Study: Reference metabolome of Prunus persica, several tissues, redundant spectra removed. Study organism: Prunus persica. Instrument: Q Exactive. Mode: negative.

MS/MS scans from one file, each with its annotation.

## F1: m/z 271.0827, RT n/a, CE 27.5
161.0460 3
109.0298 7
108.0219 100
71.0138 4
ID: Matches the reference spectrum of Arbutin. Formula C12H16O7, ion [M-H]-, structure c1(O)ccc(OC2OC(CO)C(O)C(O)C2O)cc1. A positional isomer or stereoisomer could give the same spectrum.
Annotated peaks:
- 71.0138 C3H3O2-
- 108.0219 C6H4O2-•
- 109.0298 C6H5O2-

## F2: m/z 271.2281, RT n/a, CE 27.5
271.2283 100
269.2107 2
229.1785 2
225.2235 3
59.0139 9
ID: Composition C16H31O3-; not identified further.
Annotated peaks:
- 59.0139 C2H3O2-
- 225.2235 C15H29O- (CH2O2 lost)
- 271.2283 precursor

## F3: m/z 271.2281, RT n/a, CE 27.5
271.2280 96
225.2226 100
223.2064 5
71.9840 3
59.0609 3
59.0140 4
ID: Composition C16H31O3-; not identified further. Class: Fatty Acyls.
Annotated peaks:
- 223.2064 C15H27O- (CH4O2 lost)
- 225.2226 C15H29O- (CH2O2 lost)
- 271.2280 precursor

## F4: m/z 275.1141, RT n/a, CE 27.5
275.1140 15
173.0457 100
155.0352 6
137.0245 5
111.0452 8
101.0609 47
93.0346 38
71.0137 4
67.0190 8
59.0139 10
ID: Composition C12H19O7-; not identified further.
Annotated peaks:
- 59.0139 C2H3O2-
- 67.0190 C4H3O-
- 71.0137 C3H3O2-
- 93.0346 C6H5O-
- 101.0609 C5H9O2-
- 111.0452 C6H7O2-
- 137.0245 C7H5O3-
- 155.0352 C7H7O4-
- 173.0457 C7H9O5-
- 275.1140 precursor

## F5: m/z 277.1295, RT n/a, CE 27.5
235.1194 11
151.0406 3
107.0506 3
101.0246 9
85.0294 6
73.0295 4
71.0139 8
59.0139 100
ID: Ion C12H21O7-, likely [M-H]- of C12H22O7; structure open.
Annotated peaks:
- 59.0139 C2H3O2-
- 71.0139 C3H3O2-
- 73.0295 C3H5O2-
- 85.0294 C4H5O2-
- 101.0246 C4H5O3-
- 235.1194 C10H19O6- (C2H2O lost)

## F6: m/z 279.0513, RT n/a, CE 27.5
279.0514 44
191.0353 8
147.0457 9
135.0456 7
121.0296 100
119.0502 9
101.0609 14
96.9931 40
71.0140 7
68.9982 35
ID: Ion C13H11O7-, likely [M-H]- of C13H12O7; structure open.
Possible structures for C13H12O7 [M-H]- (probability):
- 21% O=C(OC1C(=O)OC(C(O)CO)C1=O)c1ccccc1
- 17% O=C1OC(C(O)CO)C(OC(=O)c2ccccc2)=C1O
- 4% O=C1OC(C(O)COC(=O)c2ccccc2)C(O)=C1O
- 58% not listed
Annotated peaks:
- 68.9982 C3HO2-
- 71.0140 C3H3O2-
- 96.9931 C4HO3-
- 119.0502 C8H7O-
- 121.0296 C7H5O2-
- 135.0456 C8H7O2-
- 147.0457 C9H7O2-
- 191.0353 C10H7O4- (C3H4O3 lost)
- 279.0514 precursor

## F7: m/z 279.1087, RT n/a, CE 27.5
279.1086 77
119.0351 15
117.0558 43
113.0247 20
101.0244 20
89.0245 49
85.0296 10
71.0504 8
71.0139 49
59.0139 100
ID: Ion C11H19O8-, likely [M-H]- of C11H20O8; structure open.
Annotated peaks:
- 59.0139 C2H3O2-
- 71.0139 C3H3O2-
- 71.0504 C4H7O-
- 85.0296 C4H5O2-
- 89.0245 C3H5O3-
- 101.0244 C4H5O3-
- 113.0247 C5H5O3-
- 117.0558 C5H9O3-
- 119.0351 C4H7O4-
- 279.1086 precursor

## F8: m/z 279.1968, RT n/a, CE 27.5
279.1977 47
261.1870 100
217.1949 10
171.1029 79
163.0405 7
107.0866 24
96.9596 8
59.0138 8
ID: Composition C17H27O3-; not identified further.
Annotated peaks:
- 59.0138 C2H3O2-
- 107.0866 C8H11-
- 171.1029 C9H15O3-
- 261.1870 C17H25O2- (H2O lost)
- 279.1977 precursor

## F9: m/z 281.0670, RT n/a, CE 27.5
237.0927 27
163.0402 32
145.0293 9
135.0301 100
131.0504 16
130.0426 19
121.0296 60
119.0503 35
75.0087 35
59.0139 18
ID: Ion C13H13O7-, likely [M-H]- of C13H14O7; structure open. Class: Cinnamic acids and derivatives.
Possible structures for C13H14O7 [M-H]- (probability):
- 6% O=C(C=Cc1ccc(O)cc1)OC(C(=O)O)C(O)CO (in silico)
- 5% O=C(C=Cc1ccc(O)cc1)OC(CO)C(O)C(=O)O (in silico)
- 4% O=C(C=Cc1ccc(O)cc1)OCC(O)C(O)C(=O)O (in silico)
- 85% not listed
Annotated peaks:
- 59.0139 C2H3O2-
- 75.0087 C2H3O3-
- 119.0503 C8H7O-
- 121.0296 C7H5O2-
- 130.0426 C9H6O-•
- 131.0504 C9H7O-
- 135.0301 C4H7O5-
- 145.0293 C9H5O2-
- 163.0402 C9H7O3-

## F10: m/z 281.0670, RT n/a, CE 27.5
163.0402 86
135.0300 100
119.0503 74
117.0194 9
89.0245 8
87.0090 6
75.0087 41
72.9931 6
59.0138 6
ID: Ion C13H13O7-, likely [M-H]- of C13H14O7; structure open.
Possible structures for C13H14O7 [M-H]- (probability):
- 6% O=C(C=Cc1ccc(O)cc1)OC(C(=O)O)C(O)CO (in silico)
- 5% O=C(C=Cc1ccc(O)cc1)OC(CO)C(O)C(=O)O (in silico)
- 4% O=C(C=Cc1ccc(O)cc1)OCC(O)C(O)C(=O)O (in silico)
- 85% not listed
Annotated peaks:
- 59.0138 C2H3O2-
- 72.9931 C2HO3-
- 75.0087 C2H3O3-
- 87.0090 C3H3O3-
- 89.0245 C3H5O3-
- 117.0194 C4H5O4-
- 119.0503 C8H7O-
- 135.0300 C4H7O5-
- 163.0402 C9H7O3-

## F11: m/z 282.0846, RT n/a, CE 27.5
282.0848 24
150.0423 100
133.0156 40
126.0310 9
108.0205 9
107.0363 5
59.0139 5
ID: [M-H]-, C10H13N5O5, N=c1nc(O)c2ncn(C3OC(CO)C(O)C3O)c2[nH]1, Guanosine [level 2].
Annotated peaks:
- 107.0363 C4H3N4-
- 108.0205 C4H2N3O-
- 126.0310 C4H4N3O2-
- 150.0423 C5H4N5O- (piece *n1cnc2c(O)nc(=N)[nH]c21)
- 282.0848 precursor

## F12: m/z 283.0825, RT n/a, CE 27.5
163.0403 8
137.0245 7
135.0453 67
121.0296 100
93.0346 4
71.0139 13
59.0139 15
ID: Ion C13H15O7-, likely [M-H]- of C13H16O7; structure open.
Possible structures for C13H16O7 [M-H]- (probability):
- 9% vacciniin, O=C(OCC1OC(O)C(O)C(O)C1O)c1ccccc1
- 9% 2,4,5-trihydroxy-6-(hydroxymethyl)oxan-3-yl benzoate, O=C(OC1C(O)OC(CO)C(O)C1O)c1ccccc1
- 6% Benzoyl-beta-D-glucoside, O=C(OC1OC(CO)C(O)C(O)C1O)c1ccccc1
- 76% not listed
Annotated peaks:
- 59.0139 C2H3O2-
- 71.0139 C3H3O2-
- 121.0296 C7H5O2-
- 135.0453 C8H7O2-
- 137.0245 C7H5O3-
- 163.0403 C9H7O3-

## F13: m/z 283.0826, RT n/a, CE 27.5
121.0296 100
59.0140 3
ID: Ion C13H15O7-, likely [M-H]- of C13H16O7; structure open.
Possible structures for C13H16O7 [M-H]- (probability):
- 8% Benzoyl-beta-D-glucoside, O=C(OC1OC(CO)C(O)C(O)C1O)c1ccccc1
- 5% 2,4,5-trihydroxy-6-(hydroxymethyl)oxan-3-yl benzoate, O=C(OC1C(O)OC(CO)C(O)C1O)c1ccccc1
- 87% not listed
Annotated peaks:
- 121.0296 C7H5O2-

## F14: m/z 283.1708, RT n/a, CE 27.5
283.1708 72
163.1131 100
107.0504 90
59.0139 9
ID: Ion C19H23O2-, likely [M-H]- of C19H24O2; structure open.
Possible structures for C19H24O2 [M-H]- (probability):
- 39% Cc1ccc(O)c(Cc2cc(C)cc(C(C)(C)C)c2O)c1
- 3% 3-butyl-2-[(2-hydroxy-5-methylphenyl)methyl]-4-methylphenol, CCCCc1c(C)ccc(O)c1Cc1cc(C)ccc1O
- 58% not listed
Annotated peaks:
- 59.0139 C2H3O2-
- 107.0504 C7H7O-
- 163.1131 C11H15O-
- 283.1708 precursor

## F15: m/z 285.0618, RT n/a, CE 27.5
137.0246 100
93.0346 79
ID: Composition C12H13O8-; not identified further.
Annotated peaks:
- 93.0346 C6H5O-
- 137.0246 C7H5O3-

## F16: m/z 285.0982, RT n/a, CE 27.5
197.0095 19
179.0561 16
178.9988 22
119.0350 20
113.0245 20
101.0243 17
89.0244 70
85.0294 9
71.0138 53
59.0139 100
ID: Ion C13H17O7-, likely [M-H]- of C13H18O7; structure open. Class: Organooxygen compounds.
Possible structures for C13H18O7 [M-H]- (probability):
- 19% 2-hydroxybenzyl beta-d-glucopyranoside, OCC1OC(OCc2ccccc2O)C(O)C(O)C1O
- 3% OCC1OC(OCc2ccc(O)cc2)C(O)C(O)C1O
- 78% not listed
Annotated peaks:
- 59.0139 C2H3O2-
- 71.0138 C3H3O2-
- 85.0294 C4H5O2-
- 89.0244 C3H5O3-
- 101.0243 C4H5O3-
- 113.0245 C5H5O3-
- 119.0350 C4H7O4-
- 179.0561 C6H11O6-
- 197.0095 C8H5O6- (C5H12O lost)

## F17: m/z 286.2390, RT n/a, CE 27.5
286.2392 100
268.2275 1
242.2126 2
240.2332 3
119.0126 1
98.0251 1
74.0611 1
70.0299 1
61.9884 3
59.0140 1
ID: Composition C16H32NO3-; not identified further.
Annotated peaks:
- 59.0140 C2H3O2-
- 70.0299 C3H4NO-
- 74.0611 C3H8NO-
- 98.0251 C4H4NO2-
- 240.2332 C15H30NO- (CH2O2 lost)
- 242.2126 C14H28NO2- (C2H4O lost)
- 268.2275 C16H30NO2- (H2O lost)
- 286.2392 precursor

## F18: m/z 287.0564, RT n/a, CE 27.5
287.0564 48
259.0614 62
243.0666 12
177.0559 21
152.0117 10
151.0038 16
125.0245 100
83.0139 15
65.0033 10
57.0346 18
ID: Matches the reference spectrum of Dihydrokaempferol. Formula C15H12O6, ion [M-H]-, structure c1cc(C2Oc3cc(O)cc(O)c3C(=O)C2O)ccc1O.
Annotated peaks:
- 57.0346 C3H5O-
- 65.0033 C4HO-
- 83.0139 C4H3O2-
- 125.0245 C6H5O3-
- 152.0117 C7H4O4-•
- 243.0666 C14H11O4- (CO2 lost)
- 259.0614 C14H11O5- (CO lost)
- 287.0564 precursor

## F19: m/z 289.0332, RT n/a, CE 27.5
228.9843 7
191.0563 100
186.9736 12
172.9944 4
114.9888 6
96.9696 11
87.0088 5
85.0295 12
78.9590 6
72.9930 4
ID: Ion C7H14O10P-, likely [M-H]- of C7H15O10P; structure open.
Possible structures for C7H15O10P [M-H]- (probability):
- 14% O=C(O)C(O)CC(O)C(O)C(O)COP(=O)(O)O (in silico)
- 7% CC(O)(C(=O)O)C(O)C(O)C(O)COP(=O)(O)O (in silico)
- 79% not listed
Annotated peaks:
- 72.9930 C2HO3-
- 78.9590 O3P-
- 85.0295 C4H5O2-
- 87.0088 C3H3O3-
- 96.9696 H2O4P-
- 191.0563 C7H11O6- (H3PO4 lost)

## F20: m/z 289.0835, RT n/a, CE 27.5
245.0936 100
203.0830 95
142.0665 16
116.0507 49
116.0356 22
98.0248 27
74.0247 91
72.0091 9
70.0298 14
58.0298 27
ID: Composition C14H13N2O5-; not identified further.
Annotated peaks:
- 58.0298 C2H4NO-
- 70.0298 C3H4NO-
- 72.0091 C2H2NO2-
- 74.0247 C2H4NO2-
- 98.0248 C4H4NO2-
- 116.0356 C4H6NO3-
- 116.0507 C8H6N-
- 142.0665 C10H8N-
- 203.0830 C11H11N2O2- (C3H2O3 lost)
- 245.0936 C13H13N2O3- (CO2 lost)

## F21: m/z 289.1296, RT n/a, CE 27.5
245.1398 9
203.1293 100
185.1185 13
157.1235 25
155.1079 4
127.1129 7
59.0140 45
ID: Ion C13H21O7-, likely [M-H]- of C13H22O7; structure open.
Annotated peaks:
- 59.0140 C2H3O2-
- 127.1129 C8H15O-
- 157.1235 C9H17O2-
- 185.1185 C10H17O3-
- 203.1293 C10H19O4- (C3H2O3 lost)
- 245.1398 C12H21O5- (CO2 lost)

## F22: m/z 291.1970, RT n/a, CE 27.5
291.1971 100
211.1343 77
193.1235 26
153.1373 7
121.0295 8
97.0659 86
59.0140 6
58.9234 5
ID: Composition C18H27O3-; not identified further.
Annotated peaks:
- 59.0140 C2H3O2-
- 97.0659 C6H9O-
- 121.0295 C7H5O2-
- 193.1235 C12H17O2- (C6H10O lost)
- 211.1343 C12H19O3- (C6H8 lost)
- 291.1971 precursor

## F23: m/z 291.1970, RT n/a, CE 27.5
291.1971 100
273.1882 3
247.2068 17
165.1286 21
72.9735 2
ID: Ion C18H27O3-, likely [M-H]- of C18H28O3; structure open.
Possible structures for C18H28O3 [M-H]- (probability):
- 28% 8-[3-oxo-2-[(E)-pent-2-enyl]cyclopenten-1-yl]octanoic acid, CCC=CCC1=C(CCCCCCCC(=O)O)CCC1=O
- 12% 10-OPDA, CCC=CCC1C=CC(=O)C1CCCCCCCC(=O)O
- 4% CCCCC=CC1CCC(=O)C1CC=CCCCC(=O)O
- 56% not listed
Annotated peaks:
- 165.1286 C11H17O-
- 247.2068 C17H27O- (CO2 lost)
- 291.1971 precursor

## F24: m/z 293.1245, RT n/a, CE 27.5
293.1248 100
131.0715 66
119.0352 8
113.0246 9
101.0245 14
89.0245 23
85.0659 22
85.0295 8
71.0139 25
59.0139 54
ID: Ion C12H21O8-, likely [M-H]- of C12H22O8; structure open.
Annotated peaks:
- 59.0139 C2H3O2-
- 71.0139 C3H3O2-
- 85.0295 C4H5O2-
- 85.0659 C5H9O-
- 89.0245 C3H5O3-
- 101.0245 C4H5O3-
- 113.0246 C5H5O3-
- 119.0352 C4H7O4-
- 131.0715 C6H11O3-
- 293.1248 precursor

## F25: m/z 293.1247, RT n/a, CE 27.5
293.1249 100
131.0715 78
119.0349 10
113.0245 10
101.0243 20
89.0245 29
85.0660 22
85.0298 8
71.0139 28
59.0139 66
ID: Ion C12H21O8-, likely [M-H]- of C12H22O8; structure open.
Annotated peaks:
- 59.0139 C2H3O2-
- 71.0139 C3H3O2-
- 85.0298 C4H5O2-
- 85.0660 C5H9O-
- 89.0245 C3H5O3-
- 101.0243 C4H5O3-
- 113.0245 C5H5O3-
- 119.0349 C4H7O4-
- 131.0715 C6H11O3-
- 293.1249 precursor

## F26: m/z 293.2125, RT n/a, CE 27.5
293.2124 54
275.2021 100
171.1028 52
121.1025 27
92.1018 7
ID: Composition C18H29O3-; not identified further.
Annotated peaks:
- 121.1025 C9H13-
- 171.1028 C9H15O3-
- 275.2021 C18H27O2- (H2O lost)
- 293.2124 precursor

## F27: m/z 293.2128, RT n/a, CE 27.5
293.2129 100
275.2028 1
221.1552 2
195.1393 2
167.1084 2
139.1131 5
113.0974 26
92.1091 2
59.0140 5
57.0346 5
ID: Level 3: C18H30O3 | [M-H]- | FA 18:3;O or isomer.
Annotated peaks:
- 113.0974 C7H13O-
- 139.1131 C9H15O-
- 167.1084 C10H15O2-
- 195.1393 C12H19O2- (C6H10O lost)
- 221.1552 C14H21O2- (C4H8O lost)
- 275.2028 C18H27O2- (H2O lost)
- 293.2129 precursor

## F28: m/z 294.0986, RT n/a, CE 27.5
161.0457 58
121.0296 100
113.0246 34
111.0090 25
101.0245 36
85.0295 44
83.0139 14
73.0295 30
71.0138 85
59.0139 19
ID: Prulaurasin, N#CC(OC1OC(CO)C(O)C(O)C1O)c1ccccc1 or a close isomer (C14H17NO6, [M-H]-).
Possible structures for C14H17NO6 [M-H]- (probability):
- 97% Prulaurasin, N#CC(OC1OC(CO)C(O)C(O)C1O)c1ccccc1
- 3% not listed
Annotated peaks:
- 59.0139 C2H3O2-
- 71.0138 C3H3O2-
- 73.0295 C3H5O2-
- 83.0139 C4H3O2-
- 85.0295 C4H5O2-
- 101.0245 C4H5O3-
- 111.0090 C5H3O3-
- 113.0246 C5H5O3-
- 121.0296 C7H5O2-
- 161.0457 C6H9O5-

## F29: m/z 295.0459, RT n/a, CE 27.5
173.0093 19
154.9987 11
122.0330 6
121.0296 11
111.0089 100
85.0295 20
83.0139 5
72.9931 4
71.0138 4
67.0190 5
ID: Ion C13H11O8-, likely [M-H]- of C13H12O8; structure open.
Possible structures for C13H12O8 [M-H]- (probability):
- 15% 1-benzoyloxypropane-1,2,3-tricarboxylic acid, O=C(O)CC(C(=O)O)C(OC(=O)c1ccccc1)C(=O)O
- 8% 2-benzoyloxypropane-1,2,3-tricarboxylic acid, O=C(O)CC(CC(=O)O)(OC(=O)c1ccccc1)C(=O)O
- 4% 2-(2-benzoyloxy-2-oxoethyl)-2-hydroxybutanedioic acid, O=C(O)CC(O)(CC(=O)OC(=O)c1ccccc1)C(=O)O
- 73% not listed
Annotated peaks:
- 67.0190 C4H3O-
- 71.0138 C3H3O2-
- 72.9931 C2HO3-
- 83.0139 C4H3O2-
- 85.0295 C4H5O2-
- 111.0089 C5H3O3-
- 121.0296 C7H5O2-
- 173.0093 C6H5O6-

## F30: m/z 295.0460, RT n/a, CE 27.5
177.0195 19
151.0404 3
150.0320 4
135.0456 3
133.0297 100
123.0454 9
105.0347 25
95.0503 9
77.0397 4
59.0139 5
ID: Ion C13H11O8-, likely [M-H]- of C13H12O8; structure open.
Annotated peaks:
- 59.0139 C2H3O2-
- 95.0503 C6H7O-
- 105.0347 C7H5O-
- 123.0454 C7H7O2-
- 133.0297 C8H5O2-
- 177.0195 C9H5O4-
